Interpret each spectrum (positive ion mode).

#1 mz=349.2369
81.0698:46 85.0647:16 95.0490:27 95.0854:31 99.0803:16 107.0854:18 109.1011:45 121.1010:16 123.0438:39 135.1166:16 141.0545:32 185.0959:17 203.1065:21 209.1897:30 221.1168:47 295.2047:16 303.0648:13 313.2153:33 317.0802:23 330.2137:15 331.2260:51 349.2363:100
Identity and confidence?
Composition C21H33O4+; not identified further. Estimated probability 1.00. Elutes at 298 s.

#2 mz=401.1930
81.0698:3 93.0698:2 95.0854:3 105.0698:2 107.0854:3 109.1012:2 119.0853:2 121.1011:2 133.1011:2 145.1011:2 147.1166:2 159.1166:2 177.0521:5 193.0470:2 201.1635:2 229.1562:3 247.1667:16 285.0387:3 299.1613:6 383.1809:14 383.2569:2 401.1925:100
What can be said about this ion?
Likely formula C21H30O6 ([M+Na]+, ion C21H30NaO6+). Estimated probability 0.95. Elutes at 297 s.

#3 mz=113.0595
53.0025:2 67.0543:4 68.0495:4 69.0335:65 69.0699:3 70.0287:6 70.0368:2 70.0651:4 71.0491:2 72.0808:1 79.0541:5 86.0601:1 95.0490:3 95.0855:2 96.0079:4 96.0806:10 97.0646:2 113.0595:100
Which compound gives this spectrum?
Composition C6H9O2+; not identified further. Estimated probability 1.00. Elutes at 301 s.
Candidates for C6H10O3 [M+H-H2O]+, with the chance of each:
  (Hydroxyethyl)methacrylate, C=C(C)C(=O)OCCO 0.39
  something else 0.61

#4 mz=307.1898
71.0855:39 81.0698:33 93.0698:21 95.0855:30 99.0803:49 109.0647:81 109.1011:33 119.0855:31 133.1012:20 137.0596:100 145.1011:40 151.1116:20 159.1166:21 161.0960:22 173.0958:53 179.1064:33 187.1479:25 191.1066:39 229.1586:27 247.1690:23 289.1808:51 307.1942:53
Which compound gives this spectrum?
Unknown. Elutes at 298 s.

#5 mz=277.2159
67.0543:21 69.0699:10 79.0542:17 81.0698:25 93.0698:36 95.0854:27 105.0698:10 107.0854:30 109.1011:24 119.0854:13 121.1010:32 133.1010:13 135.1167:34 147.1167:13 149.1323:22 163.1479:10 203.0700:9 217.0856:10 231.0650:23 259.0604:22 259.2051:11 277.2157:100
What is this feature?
The ion is best explained as C18H29O2+. Elutes at 304 s.

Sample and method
Sample origin: Alternaria
Mass spectrometer: Q Exactive
Material: fungal culture extract
Extract: ethyl acetate
Method: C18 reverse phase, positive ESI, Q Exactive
Time: 3 weeks
Study: Chemical and Genetic Fungal Diversity
